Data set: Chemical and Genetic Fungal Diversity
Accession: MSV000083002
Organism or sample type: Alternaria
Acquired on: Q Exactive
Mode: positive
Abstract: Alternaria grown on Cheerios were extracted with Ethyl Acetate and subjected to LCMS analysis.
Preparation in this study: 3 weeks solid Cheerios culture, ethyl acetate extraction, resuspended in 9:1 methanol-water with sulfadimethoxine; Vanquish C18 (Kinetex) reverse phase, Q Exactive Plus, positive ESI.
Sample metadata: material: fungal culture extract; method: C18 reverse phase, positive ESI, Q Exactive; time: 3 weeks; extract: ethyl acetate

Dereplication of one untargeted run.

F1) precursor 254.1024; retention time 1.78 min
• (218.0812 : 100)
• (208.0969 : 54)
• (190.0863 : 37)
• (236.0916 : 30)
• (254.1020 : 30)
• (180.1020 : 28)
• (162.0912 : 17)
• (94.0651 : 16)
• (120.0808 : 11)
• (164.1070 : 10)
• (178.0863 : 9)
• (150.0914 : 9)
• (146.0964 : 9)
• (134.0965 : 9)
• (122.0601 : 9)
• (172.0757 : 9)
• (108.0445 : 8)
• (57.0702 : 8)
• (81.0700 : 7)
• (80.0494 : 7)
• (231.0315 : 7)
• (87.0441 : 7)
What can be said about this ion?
The ion is C12H16NO5+. Confidence 1.00.
Annotated peaks: m/z 57.0702 C4H9+; m/z 80.0494 C5H6N+; m/z 81.0700 C6H9+; m/z 87.0441 C4H7O2+; m/z 94.0651 C6H8N+; m/z 108.0445 C6H6NO+; m/z 120.0808 C8H10N+; m/z 122.0601 C7H8NO+; m/z 134.0965 C9H12N+; m/z 146.0964 C10H12N+; m/z 150.0914 C9H12NO+; m/z 162.0912 C10H12NO+ loss of C2H4O4; m/z 164.1070 C10H14NO+ loss of C2H2O4; m/z 172.0757 C11H10NO+ loss of CH6O4; m/z 178.0863 C10H12NO2+ loss of C2H4O3; m/z 180.1020 C10H14NO2+ loss of C2H2O3; m/z 190.0863 C11H12NO2+ loss of CH2O2 + H2O; m/z 208.0969 C11H14NO3+ loss of CH2O2; m/z 218.0812 C12H12NO3+ loss of 2 H2O; m/z 236.0916 C12H14NO4+ loss of H2O; m/z 254.1020 C12H16NO5+ (precursor)

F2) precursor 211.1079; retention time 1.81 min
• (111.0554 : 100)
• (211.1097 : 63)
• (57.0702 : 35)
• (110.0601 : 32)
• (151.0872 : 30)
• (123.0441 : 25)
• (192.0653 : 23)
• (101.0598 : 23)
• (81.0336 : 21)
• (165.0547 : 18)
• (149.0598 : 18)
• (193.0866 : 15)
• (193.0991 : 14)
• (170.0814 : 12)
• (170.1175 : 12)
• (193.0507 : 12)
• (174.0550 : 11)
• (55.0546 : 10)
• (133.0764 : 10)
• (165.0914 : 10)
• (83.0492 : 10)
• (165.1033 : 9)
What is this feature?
No confident match or formula.

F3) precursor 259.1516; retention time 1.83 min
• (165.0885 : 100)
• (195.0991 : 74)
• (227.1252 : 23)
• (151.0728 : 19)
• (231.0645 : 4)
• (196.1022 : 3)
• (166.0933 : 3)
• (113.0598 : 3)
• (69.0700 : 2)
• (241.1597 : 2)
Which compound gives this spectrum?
C9H19N6O3+; most likely C9H18N6O3 as [M+H]+. No structure assigned. Class: Triazines. Confidence 0.97.
Annotated peaks: m/z 165.0885 C6H9N6+ loss of C3H10O3; m/z 195.0991 C7H11N6O+ loss of C2H8O2; m/z 227.1252 C8H15N6O2+ loss of CH4O
Chance of each structure for C9H18N6O3 [M+H]+: COCNc1nc(NCOC)nc(NCOC)n1 0.45; COCNc1nc(N)nc(N(COC)COC)n1 0.24; something else 0.31

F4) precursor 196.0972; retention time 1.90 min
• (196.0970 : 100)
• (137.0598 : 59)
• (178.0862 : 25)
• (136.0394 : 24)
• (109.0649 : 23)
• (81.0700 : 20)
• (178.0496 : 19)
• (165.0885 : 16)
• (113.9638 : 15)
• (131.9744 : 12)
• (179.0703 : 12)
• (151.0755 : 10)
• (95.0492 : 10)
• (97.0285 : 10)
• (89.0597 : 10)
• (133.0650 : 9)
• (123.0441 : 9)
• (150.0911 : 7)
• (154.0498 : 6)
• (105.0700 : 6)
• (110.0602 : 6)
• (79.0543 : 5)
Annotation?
The ion is C10H14NO3+. Confidence 0.99.
Annotated peaks: m/z 79.0543 C6H7+; m/z 81.0700 C6H9+; m/z 89.0597 C4H9O2+; m/z 95.0492 C6H7O+; m/z 97.0285 C5H5O2+ loss of C5H9NO; m/z 105.0700 C8H9+ loss of C2H5NO3; m/z 109.0649 C7H9O+ loss of C3H5NO2; m/z 110.0602 C6H8NO+ loss of C4H6O2; m/z 123.0441 C7H7O2+ loss of C3H7NO; m/z 133.0650 C9H9O+ loss of CH5NO2; m/z 136.0394 C7H6NO2+ loss of C3H8O; m/z 137.0598 C8H9O2+ loss of C2H5NO; m/z 150.0911 C9H12NO+ loss of CH2O2; m/z 151.0755 C9H11O2+ loss of CH3NO; m/z 154.0498 C7H8NO3+ loss of C3H6; m/z 178.0862 C10H12NO2+ loss of H2O; m/z 179.0703 C10H11O3+ loss of NH3; m/z 196.0970 C10H14NO3+ (precursor)

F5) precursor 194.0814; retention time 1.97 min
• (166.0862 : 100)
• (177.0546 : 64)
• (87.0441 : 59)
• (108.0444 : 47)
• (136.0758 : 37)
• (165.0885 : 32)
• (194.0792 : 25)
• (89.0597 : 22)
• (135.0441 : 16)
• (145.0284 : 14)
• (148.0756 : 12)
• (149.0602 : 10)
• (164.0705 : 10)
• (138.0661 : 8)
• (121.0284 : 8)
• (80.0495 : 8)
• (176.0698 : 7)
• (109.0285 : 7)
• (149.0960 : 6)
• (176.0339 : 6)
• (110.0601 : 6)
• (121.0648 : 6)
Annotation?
The ion is C10H12NO3+. Confidence 0.99.
Annotated peaks: m/z 80.0495 C5H6N+; m/z 87.0441 C4H7O2+; m/z 89.0597 C4H9O2+; m/z 108.0444 C6H6NO+ loss of C4H6O2; m/z 109.0285 C6H5O2+ loss of C4H7NO; m/z 110.0601 C6H8NO+ loss of C4H4O2; m/z 121.0284 C7H5O2+ loss of C3H7NO; m/z 121.0648 C8H9O+ loss of C2H3NO2; m/z 135.0441 C8H7O2+ loss of C2H5NO; m/z 136.0758 C8H10NO+ loss of C2H2O2; m/z 145.0284 C9H5O2+ loss of CH7NO; m/z 148.0756 C9H10NO+ loss of CH2O2; m/z 149.0602 C9H9O2+ loss of CH3NO; m/z 164.0705 C9H10NO2+ loss of CH2O; m/z 166.0862 C9H12NO2+ loss of CO; m/z 176.0698 C10H10NO2+ loss of H2O; m/z 177.0546 C10H9O3+ loss of NH3; m/z 194.0792 C10H12NO3+ (precursor)

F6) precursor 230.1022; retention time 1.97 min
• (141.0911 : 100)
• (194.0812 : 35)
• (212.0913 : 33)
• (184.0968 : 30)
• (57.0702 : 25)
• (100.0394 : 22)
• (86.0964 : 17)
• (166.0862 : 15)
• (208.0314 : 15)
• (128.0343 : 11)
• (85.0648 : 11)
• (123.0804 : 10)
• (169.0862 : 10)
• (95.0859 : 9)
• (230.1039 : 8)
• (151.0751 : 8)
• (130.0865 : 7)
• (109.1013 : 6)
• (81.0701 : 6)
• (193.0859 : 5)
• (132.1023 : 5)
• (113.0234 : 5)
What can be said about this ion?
C10H16NO5+; most likely C10H15NO5 as [M+H]+. No structure assigned. Confidence 0.81.
Annotated peaks: m/z 57.0702 C4H9+; m/z 81.0701 C6H9+; m/z 85.0648 C5H9O+; m/z 86.0964 C5H12N+; m/z 95.0859 C7H11+; m/z 100.0394 C4H6NO2+; m/z 109.1013 C8H13+; m/z 113.0234 C5H5O3+; m/z 123.0804 C8H11O+; m/z 128.0343 C5H6NO3+; m/z 130.0865 C6H12NO2+; m/z 132.1023 C6H14NO2+ loss of C4H2O3; m/z 141.0911 C8H13O2+ loss of C2H3NO3; m/z 151.0751 C9H11O2+ loss of CH5NO3; m/z 166.0862 C9H12NO2+ loss of CH2O2 + H2O; m/z 169.0862 C9H13O3+ loss of CH3NO2; m/z 184.0968 C9H14NO3+ loss of CH2O2; m/z 194.0812 C10H12NO3+ loss of 2 H2O; m/z 212.0913 C10H14NO4+ loss of H2O; m/z 230.1039 C10H16NO5+ (precursor)

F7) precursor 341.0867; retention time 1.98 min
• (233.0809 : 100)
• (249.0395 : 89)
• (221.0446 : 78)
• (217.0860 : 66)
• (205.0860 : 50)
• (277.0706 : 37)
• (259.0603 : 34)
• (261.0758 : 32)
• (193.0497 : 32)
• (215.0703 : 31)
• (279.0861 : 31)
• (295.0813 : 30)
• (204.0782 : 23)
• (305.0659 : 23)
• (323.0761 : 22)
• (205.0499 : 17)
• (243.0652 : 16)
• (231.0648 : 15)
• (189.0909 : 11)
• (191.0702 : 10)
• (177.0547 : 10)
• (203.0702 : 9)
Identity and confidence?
C15H17O9+; most likely C15H16O9 as [M+H]+. No structure assigned. Confidence 0.99.
Annotated peaks: m/z 177.0547 C10H9O3+; m/z 189.0909 C12H13O2+; m/z 191.0702 C11H11O3+; m/z 193.0497 C10H9O4+; m/z 203.0702 C12H11O3+; m/z 204.0782 C12H12O3+•; m/z 205.0499 C11H9O4+; m/z 205.0860 C12H13O3+; m/z 215.0703 C13H11O3+; m/z 217.0860 C13H13O3+; m/z 221.0446 C11H9O5+; m/z 231.0648 C13H11O4+; m/z 233.0809 C13H13O4+; m/z 243.0652 C14H11O4+ loss of CH6O5; m/z 249.0395 C12H9O6+ loss of C3H8O3; m/z 259.0603 C14H11O5+ loss of CH6O4; m/z 261.0758 C14H13O5+ loss of CH4O4; m/z 277.0706 C14H13O6+ loss of CH2O2 + H2O; m/z 279.0861 C14H15O6+ loss of CH2O3; m/z 295.0813 C14H15O7+ loss of CH2O2; m/z 305.0659 C15H13O7+ loss of 2 H2O; m/z 323.0761 C15H15O8+ loss of H2O

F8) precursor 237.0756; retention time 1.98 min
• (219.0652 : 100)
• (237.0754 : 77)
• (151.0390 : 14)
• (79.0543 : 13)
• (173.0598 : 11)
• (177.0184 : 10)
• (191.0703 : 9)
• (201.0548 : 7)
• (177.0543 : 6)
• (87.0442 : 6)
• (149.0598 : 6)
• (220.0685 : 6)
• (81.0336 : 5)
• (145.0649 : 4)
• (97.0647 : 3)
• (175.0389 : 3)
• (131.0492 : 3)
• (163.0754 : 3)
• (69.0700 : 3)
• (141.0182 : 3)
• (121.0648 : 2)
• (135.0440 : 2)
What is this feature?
The ion is C12H13O5+. Confidence 1.00.
Annotated peaks: m/z 79.0543 C6H7+; m/z 81.0336 C5H5O+; m/z 87.0442 C4H7O2+; m/z 145.0649 C10H9O+ loss of C2H4O4; m/z 149.0598 C9H9O2+ loss of C3H4O3; m/z 151.0390 C8H7O3+ loss of C4H6O2; m/z 173.0598 C11H9O2+ loss of CH2O2 + H2O; m/z 177.0184 C9H5O4+ loss of C3H8O; m/z 177.0543 C10H9O3+ loss of C2H4O2; m/z 191.0703 C11H11O3+ loss of CH2O2; m/z 201.0548 C12H9O3+ loss of 2 H2O; m/z 219.0652 C12H11O4+ loss of H2O; m/z 237.0754 C12H13O5+ (precursor)

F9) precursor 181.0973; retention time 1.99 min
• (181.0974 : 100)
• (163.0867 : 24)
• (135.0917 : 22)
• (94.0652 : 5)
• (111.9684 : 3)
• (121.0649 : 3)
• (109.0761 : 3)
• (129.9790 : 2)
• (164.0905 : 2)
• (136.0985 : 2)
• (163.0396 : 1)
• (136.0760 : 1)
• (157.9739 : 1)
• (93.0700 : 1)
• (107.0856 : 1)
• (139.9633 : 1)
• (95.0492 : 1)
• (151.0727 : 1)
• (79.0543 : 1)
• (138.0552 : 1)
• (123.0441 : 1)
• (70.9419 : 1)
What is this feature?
The ion is C9H13N2O2+. Confidence 0.99.
Annotated peaks: m/z 93.0700 C7H9+ loss of C2H4N2O2; m/z 94.0652 C6H8N+ loss of C3H5NO2; m/z 107.0856 C8H11+ loss of CH2N2O2; m/z 109.0761 C6H9N2+ loss of C3H4O2; m/z 121.0649 C8H9O+ loss of CH4N2O; m/z 135.0917 C8H11N2+ loss of CH2O2; m/z 136.0760 C8H10NO+ loss of CH3NO; m/z 163.0867 C9H11N2O+ loss of H2O; m/z 181.0974 C9H13N2O2+ (precursor)

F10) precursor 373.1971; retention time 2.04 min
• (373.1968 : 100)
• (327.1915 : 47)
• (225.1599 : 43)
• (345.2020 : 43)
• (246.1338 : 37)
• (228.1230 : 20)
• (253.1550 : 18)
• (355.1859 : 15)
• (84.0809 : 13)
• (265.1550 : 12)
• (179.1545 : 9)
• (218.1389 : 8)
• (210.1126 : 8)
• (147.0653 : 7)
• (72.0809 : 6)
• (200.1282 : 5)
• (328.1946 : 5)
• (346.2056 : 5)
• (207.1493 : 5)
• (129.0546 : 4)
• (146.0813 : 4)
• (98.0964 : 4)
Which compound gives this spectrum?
The ion is C17H29N2O7+. Confidence 0.99.
Annotated peaks: m/z 72.0809 C4H10N+; m/z 84.0809 C5H10N+; m/z 98.0964 C6H12N+; m/z 129.0546 C6H9O3+; m/z 146.0813 C6H12NO3+; m/z 147.0653 C6H11O4+; m/z 179.1545 C11H19N2+; m/z 200.1282 C10H18NO3+; m/z 207.1493 C12H19N2O+; m/z 210.1126 C11H16NO3+; m/z 218.1389 C10H20NO4+; m/z 225.1599 C12H21N2O2+; m/z 228.1230 C11H18NO4+; m/z 246.1338 C11H20NO5+; m/z 253.1550 C13H21N2O3+; m/z 265.1550 C14H21N2O3+; m/z 327.1915 C16H27N2O5+ loss of CH2O2; m/z 345.2020 C16H29N2O6+ loss of CO; m/z 355.1859 C17H27N2O6+ loss of H2O; m/z 373.1968 C17H29N2O7+ (precursor)

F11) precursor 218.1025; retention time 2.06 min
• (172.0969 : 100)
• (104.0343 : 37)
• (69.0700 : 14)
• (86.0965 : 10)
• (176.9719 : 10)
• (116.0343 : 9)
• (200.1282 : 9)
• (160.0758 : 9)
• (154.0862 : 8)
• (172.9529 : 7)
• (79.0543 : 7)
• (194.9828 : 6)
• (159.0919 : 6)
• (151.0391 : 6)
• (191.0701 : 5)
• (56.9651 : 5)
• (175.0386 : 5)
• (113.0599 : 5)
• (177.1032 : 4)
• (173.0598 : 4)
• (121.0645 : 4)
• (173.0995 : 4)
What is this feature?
C9H16NO5+; most likely C9H15NO5 as [M+H]+. No structure assigned. Class: Carboxylic acids and derivatives. Confidence 0.96.
Annotated peaks: m/z 69.0700 C5H9+; m/z 79.0543 C6H7+; m/z 86.0965 C5H12N+; m/z 104.0343 C3H6NO3+; m/z 113.0599 C6H9O2+; m/z 116.0343 C4H6NO3+; m/z 151.0391 C8H7O3+ loss of CH9NO2; m/z 154.0862 C8H12NO2+ loss of CH2O2 + H2O; m/z 172.0969 C8H14NO3+ loss of CH2O2

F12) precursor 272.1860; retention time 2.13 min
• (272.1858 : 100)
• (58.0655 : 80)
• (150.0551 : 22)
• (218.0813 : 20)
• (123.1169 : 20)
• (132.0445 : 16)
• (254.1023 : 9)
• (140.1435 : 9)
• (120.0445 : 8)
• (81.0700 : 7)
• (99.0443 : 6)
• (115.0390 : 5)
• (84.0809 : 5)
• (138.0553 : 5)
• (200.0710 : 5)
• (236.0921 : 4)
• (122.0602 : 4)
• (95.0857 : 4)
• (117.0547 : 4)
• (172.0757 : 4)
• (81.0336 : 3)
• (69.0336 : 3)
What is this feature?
C14H26NO4+; most likely C14H25NO4 as [M+H]+. No structure assigned. Confidence 0.95.
Annotated peaks: m/z 58.0655 C3H8N+; m/z 81.0700 C6H9+; m/z 84.0809 C5H10N+; m/z 95.0857 C7H11+; m/z 99.0443 C5H7O2+; m/z 115.0390 C5H7O3+; m/z 117.0547 C5H9O3+; m/z 120.0445 C7H6NO+; m/z 122.0602 C7H8NO+; m/z 123.1169 C9H15+; m/z 132.0445 C8H6NO+; m/z 138.0553 C7H8NO2+; m/z 140.1435 C9H18N+; m/z 272.1858 C14H26NO4+ (precursor)
Chance of each structure for C14H25NO4 [M+H]+: CC1(C)CC(OC(=O)CCCC(=O)O)CC(C)(C)N1 0.19; COC(=O)CCC(=O)OC1CC(C)(C)NC(C)(C)C1 0.19; CC(CC(=O)OC1CC(C)(C)NC(C)(C)C1)C(=O)O 0.04; something else 0.58

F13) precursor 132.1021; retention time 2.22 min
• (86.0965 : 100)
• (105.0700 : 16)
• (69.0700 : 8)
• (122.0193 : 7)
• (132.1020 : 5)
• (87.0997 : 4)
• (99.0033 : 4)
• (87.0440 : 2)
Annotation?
C6H14NO2+; most likely C6H13NO2 as [M+H]+. No structure assigned. Class: Carboxylic acids and derivatives. Confidence 1.00.
Annotated peaks: m/z 69.0700 C5H9+ loss of CH5NO2; m/z 86.0965 C5H12N+ loss of CH2O2; m/z 132.1020 C6H14NO2+ (precursor)
Chance of each structure for C6H13NO2 [M+H]+: Leucine, CC(C)CC(N)C(=O)O 0.15; Isoleucine, CCC(C)C(N)C(=O)O 0.04; Norleucine, CCCCC(N)C(=O)O 0.04; something else 0.77

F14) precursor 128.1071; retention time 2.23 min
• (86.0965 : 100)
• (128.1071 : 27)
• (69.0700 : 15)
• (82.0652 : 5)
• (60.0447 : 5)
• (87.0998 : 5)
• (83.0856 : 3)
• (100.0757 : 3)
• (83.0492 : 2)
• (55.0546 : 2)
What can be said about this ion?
The ion is C7H14NO+. Confidence 1.00.
Annotated peaks: m/z 60.0447 C2H6NO+ loss of C5H8; m/z 69.0700 C5H9+ loss of C2H5NO; m/z 82.0652 C5H8N+ loss of C2H6O; m/z 86.0965 C5H12N+ loss of C2H2O; m/z 128.1071 C7H14NO+ (precursor)
Chance of each structure: 3-Amino-5-methylhexanoic acid, CC(C)CC(N)CC(=O)O as [M+H-H2O]+ 0.24; 4-butylazetidin-2-one, CCCCC1CC(=O)N1 as [M+H]+ 0.05; 3-Amino-4-methylhexanoic acid, CCC(C)C(N)CC(=O)O as [M+H-H2O]+ 0.04; 4-(2-methylpropyl)azetidin-2-one, CC(C)CC1CC(=O)N1 as [M+H]+ 0.03; something else 0.64

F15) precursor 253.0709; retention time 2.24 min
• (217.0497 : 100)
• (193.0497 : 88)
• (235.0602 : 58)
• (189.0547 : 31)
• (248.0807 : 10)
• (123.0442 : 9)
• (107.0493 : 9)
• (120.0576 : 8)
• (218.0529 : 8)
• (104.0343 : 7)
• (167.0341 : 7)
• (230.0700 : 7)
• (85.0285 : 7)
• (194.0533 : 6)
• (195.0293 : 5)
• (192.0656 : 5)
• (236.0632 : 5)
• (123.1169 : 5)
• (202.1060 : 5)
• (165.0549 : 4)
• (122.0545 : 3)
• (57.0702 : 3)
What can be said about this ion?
C12H13O6+; most likely C12H12O6 as [M+H]+. No structure assigned. Confidence 0.99.
Annotated peaks: m/z 85.0285 C4H5O2+; m/z 107.0493 C7H7O+; m/z 123.0442 C7H7O2+; m/z 165.0549 C9H9O3+ loss of C3H4O3; m/z 167.0341 C8H7O4+ loss of C4H6O2; m/z 189.0547 C11H9O3+ loss of CH2O2 + H2O; m/z 193.0497 C10H9O4+ loss of C2H4O2; m/z 195.0293 C9H7O5+ loss of C3H6O; m/z 217.0497 C12H9O4+ loss of 2 H2O; m/z 235.0602 C12H11O5+ loss of H2O
Chance of each structure for C12H12O6 [M+H]+: CC1(O)CC(=O)c2c(CC(=O)O)cc(O)cc2O1 (in silico) 0.12; something else 0.88

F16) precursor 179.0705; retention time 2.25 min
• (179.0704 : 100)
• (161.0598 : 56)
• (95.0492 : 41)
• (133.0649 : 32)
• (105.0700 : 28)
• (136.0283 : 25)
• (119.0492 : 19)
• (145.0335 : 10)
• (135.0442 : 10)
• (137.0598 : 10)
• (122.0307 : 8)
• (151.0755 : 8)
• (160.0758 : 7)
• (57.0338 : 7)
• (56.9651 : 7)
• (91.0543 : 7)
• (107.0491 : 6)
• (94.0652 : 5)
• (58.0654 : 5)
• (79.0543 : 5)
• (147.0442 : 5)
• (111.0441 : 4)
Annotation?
C10H11O3+; most likely C10H10O3 as [M+H]+. No structure assigned. Confidence 0.84.
Annotated peaks: m/z 57.0338 C3H5O+; m/z 79.0543 C6H7+; m/z 91.0543 C7H7+ loss of C3H4O3; m/z 95.0492 C6H7O+ loss of C4H4O2; m/z 105.0700 C8H9+ loss of C2H2O3; m/z 107.0491 C7H7O+ loss of C3H4O2; m/z 111.0441 C6H7O2+ loss of C4H4O; m/z 119.0492 C8H7O+ loss of C2H4O2; m/z 133.0649 C9H9O+ loss of CH2O2; m/z 135.0442 C8H7O2+ loss of C2H4O; m/z 137.0598 C8H9O2+ loss of C2H2O; m/z 147.0442 C9H7O2+ loss of CH4O; m/z 151.0755 C9H11O2+ loss of CO; m/z 161.0598 C10H9O2+ loss of H2O; m/z 179.0704 C10H11O3+ (precursor)

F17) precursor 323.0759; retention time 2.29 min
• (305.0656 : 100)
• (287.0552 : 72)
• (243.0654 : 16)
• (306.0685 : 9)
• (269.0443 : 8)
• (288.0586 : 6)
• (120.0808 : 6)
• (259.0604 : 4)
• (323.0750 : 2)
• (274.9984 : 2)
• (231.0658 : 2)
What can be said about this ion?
C15H15O8+; most likely C15H14O8 as [M+H]+. No structure assigned. Confidence 0.98.
Annotated peaks: m/z 243.0654 C14H11O4+ loss of CH4O4; m/z 269.0443 C15H9O5+ loss of 3 H2O; m/z 287.0552 C15H11O6+ loss of 2 H2O; m/z 305.0656 C15H13O7+ loss of H2O; m/z 323.0750 C15H15O8+ (precursor)
Chance of each structure for C15H14O8 [M+H]+: COc1cc(O)c(C(=O)O)c(C2=CC(=O)OC2(C)CC(=O)O)c1 0.20; Altenuic acid IV, COc1cc(O)c(C(=O)O)c(C(=CC(=O)O)C(C)=CC(=O)O)c1 0.06; something else 0.74

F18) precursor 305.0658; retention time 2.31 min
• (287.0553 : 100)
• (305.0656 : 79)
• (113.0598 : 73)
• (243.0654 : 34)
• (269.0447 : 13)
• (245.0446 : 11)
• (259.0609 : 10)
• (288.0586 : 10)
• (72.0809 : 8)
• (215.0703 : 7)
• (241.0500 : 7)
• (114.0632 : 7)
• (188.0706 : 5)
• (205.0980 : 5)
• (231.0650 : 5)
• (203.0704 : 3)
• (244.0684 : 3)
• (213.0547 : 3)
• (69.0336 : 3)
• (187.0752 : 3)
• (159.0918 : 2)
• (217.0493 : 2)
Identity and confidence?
The ion is C15H13O7+. Confidence 1.00.
Annotated peaks: m/z 215.0703 C13H11O3+ loss of C2H2O4; m/z 231.0650 C13H11O4+ loss of C2H2O3; m/z 241.0500 C14H9O4+ loss of CH2O2 + H2O; m/z 243.0654 C14H11O4+ loss of CH2O3; m/z 245.0446 C13H9O5+ loss of C2H4O2; m/z 259.0609 C14H11O5+ loss of CH2O2; m/z 269.0447 C15H9O5+ loss of 2 H2O; m/z 287.0553 C15H11O6+ loss of H2O; m/z 305.0656 C15H13O7+ (precursor)

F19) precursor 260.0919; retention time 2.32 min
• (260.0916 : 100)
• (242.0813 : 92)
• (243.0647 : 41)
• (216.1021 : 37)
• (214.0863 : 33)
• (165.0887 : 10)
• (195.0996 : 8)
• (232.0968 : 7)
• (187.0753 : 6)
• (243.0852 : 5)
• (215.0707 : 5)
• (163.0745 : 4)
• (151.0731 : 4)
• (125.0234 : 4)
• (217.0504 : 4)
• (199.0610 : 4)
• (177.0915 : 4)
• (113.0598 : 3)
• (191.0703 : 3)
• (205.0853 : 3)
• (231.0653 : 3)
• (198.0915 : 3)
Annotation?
The ion is C14H14NO4+. Confidence 1.00.
Annotated peaks: m/z 125.0234 C6H5O3+; m/z 163.0745 C10H11O2+ loss of C4H3NO2; m/z 187.0753 C12H11O2+ loss of C2H3NO2; m/z 214.0863 C13H12NO2+ loss of CH2O2; m/z 215.0707 C13H11O3+ loss of CH3NO; m/z 216.1021 C13H14NO2+ loss of CO2; m/z 232.0968 C13H14NO3+ loss of CO; m/z 242.0813 C14H12NO3+ loss of H2O; m/z 243.0647 C14H11O4+ loss of NH3; m/z 260.0916 C14H14NO4+ (precursor)

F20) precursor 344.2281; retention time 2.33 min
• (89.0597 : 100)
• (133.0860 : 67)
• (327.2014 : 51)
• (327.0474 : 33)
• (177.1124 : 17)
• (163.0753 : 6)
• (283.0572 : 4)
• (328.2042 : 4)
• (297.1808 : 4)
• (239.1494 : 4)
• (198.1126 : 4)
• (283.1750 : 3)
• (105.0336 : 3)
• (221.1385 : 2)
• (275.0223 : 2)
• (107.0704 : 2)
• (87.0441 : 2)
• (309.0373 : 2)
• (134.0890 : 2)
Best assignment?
[M+NH4]+ of C14H30O8: heptaethylene glycol, OCCOCCOCCOCCOCCOCCOCCO. Class: Organooxygen compounds. Confidence 0.94.
Annotated peaks: m/z 89.0597 C4H9O2+; m/z 133.0860 C6H13O3+; m/z 163.0753 C10H11O2+; m/z 177.1124 C8H17O4+; m/z 327.2014 C14H31O8+ loss of NH3
Chance of each structure for C14H30O8 [M+NH4]+: heptaethylene glycol, OCCOCCOCCOCCOCCOCCOCCO 0.94; something else 0.06

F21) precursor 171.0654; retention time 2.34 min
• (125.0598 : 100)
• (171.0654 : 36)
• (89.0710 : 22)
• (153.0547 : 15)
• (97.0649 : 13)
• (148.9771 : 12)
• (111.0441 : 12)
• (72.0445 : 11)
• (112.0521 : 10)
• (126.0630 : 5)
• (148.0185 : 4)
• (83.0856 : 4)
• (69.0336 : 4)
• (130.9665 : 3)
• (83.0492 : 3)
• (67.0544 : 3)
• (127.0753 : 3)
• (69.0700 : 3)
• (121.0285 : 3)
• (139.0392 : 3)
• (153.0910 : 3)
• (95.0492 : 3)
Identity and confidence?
C8H11O4+; most likely C8H10O4 as [M+H]+. No structure assigned. Confidence 0.98.
Annotated peaks: m/z 83.0856 C6H11+ loss of C2O4; m/z 97.0649 C6H9O+ loss of C2H2O3; m/z 111.0441 C6H7O2+ loss of C2H4O2; m/z 125.0598 C7H9O2+ loss of CH2O2; m/z 153.0547 C8H9O3+ loss of H2O; m/z 171.0654 C8H11O4+ (precursor)
Chance of each structure for C8H10O4 [M+H]+: Penicillic acid, C=C(C)C(=O)C(=CC(=O)O)OC 0.15; 5-hydroxy-4-methoxy-5-prop-1-en-2-ylfuran-2-one, C=C(C)C1(O)OC(=O)C=C1OC 0.06; something else 0.79

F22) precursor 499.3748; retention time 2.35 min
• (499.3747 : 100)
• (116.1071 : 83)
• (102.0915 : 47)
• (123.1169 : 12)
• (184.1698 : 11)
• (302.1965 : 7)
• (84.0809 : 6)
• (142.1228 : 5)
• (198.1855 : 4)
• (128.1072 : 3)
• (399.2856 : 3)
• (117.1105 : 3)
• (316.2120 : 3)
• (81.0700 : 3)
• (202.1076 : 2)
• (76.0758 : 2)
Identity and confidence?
C27H51N2O6+; most likely C27H50N2O6 as [M+H]+. No structure assigned. Confidence 0.97.
Annotated peaks: m/z 84.0809 C5H10N+; m/z 102.0915 C5H12NO+; m/z 116.1071 C6H14NO+; m/z 123.1169 C9H15+; m/z 142.1228 C8H16NO+; m/z 184.1698 C11H22NO+; m/z 198.1855 C12H24NO+; m/z 302.1965 C15H28NO5+; m/z 499.3747 C27H51N2O6+ (precursor)

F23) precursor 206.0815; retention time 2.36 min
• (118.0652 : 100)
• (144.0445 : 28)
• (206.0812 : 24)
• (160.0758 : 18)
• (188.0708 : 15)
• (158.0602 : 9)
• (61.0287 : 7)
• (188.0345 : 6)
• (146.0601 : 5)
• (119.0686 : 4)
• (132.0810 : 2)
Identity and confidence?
The ion is C11H12NO3+. Class: Indoles and derivatives. Confidence 1.00.
Annotated peaks: m/z 61.0287 C2H5O2+; m/z 118.0652 C8H8N+ loss of C3H4O3; m/z 144.0445 C9H6NO+ loss of C2H6O2; m/z 146.0601 C9H8NO+ loss of C2H4O2; m/z 158.0602 C10H8NO+ loss of CH4O2; m/z 160.0758 C10H10NO+ loss of CH2O2; m/z 188.0708 C11H10NO2+ loss of H2O; m/z 206.0812 C11H12NO3+ (precursor)

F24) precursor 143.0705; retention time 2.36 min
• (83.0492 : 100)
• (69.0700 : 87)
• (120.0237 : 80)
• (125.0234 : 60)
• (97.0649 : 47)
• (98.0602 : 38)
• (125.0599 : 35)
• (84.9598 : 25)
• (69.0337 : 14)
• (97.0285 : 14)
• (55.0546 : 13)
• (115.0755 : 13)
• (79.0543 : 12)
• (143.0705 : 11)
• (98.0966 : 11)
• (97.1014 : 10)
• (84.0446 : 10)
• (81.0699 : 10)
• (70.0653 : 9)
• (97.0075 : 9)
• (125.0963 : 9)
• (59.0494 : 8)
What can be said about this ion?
The ion is C7H11O3+. Confidence 0.99.
Annotated peaks: m/z 55.0546 C4H7+ loss of C3H4O3; m/z 59.0494 C3H7O+ loss of C4H4O2; m/z 69.0337 C4H5O+ loss of C3H6O2; m/z 69.0700 C5H9+ loss of C2H2O3; m/z 79.0543 C6H7+ loss of CH2O2 + H2O; m/z 81.0699 C6H9+ loss of CH2O3; m/z 83.0492 C5H7O+ loss of C2H4O2; m/z 97.0285 C5H5O2+ loss of C2H6O; m/z 97.0649 C6H9O+ loss of CH2O2; m/z 115.0755 C6H11O2+ loss of CO; m/z 125.0599 C7H9O2+ loss of H2O; m/z 143.0705 C7H11O3+ (precursor)

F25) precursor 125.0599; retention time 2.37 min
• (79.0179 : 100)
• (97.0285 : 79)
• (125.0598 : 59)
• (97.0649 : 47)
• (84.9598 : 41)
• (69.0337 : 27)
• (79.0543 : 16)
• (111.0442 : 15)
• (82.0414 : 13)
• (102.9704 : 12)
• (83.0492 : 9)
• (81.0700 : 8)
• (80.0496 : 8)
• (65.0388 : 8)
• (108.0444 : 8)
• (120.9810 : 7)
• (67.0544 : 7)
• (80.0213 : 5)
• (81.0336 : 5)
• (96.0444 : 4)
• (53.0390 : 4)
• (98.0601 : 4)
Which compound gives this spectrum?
The ion is C7H9O2+. Confidence 1.00.
Annotated peaks: m/z 53.0390 C4H5+ loss of C3H4O2; m/z 65.0388 C5H5+ loss of C2H4O2; m/z 67.0544 C5H7+ loss of C2H2O2; m/z 69.0337 C4H5O+ loss of C3H4O; m/z 79.0179 C5H3O+ loss of C2H6O; m/z 79.0543 C6H7+ loss of CH2O2; m/z 81.0336 C5H5O+ loss of C2H4O; m/z 81.0700 C6H9+ loss of CO2; m/z 83.0492 C5H7O+ loss of C2H2O; m/z 97.0285 C5H5O2+ loss of C2H4; m/z 97.0649 C6H9O+ loss of CO; m/z 111.0442 C6H7O2+ loss of CH2; m/z 125.0598 C7H9O2+ (precursor)
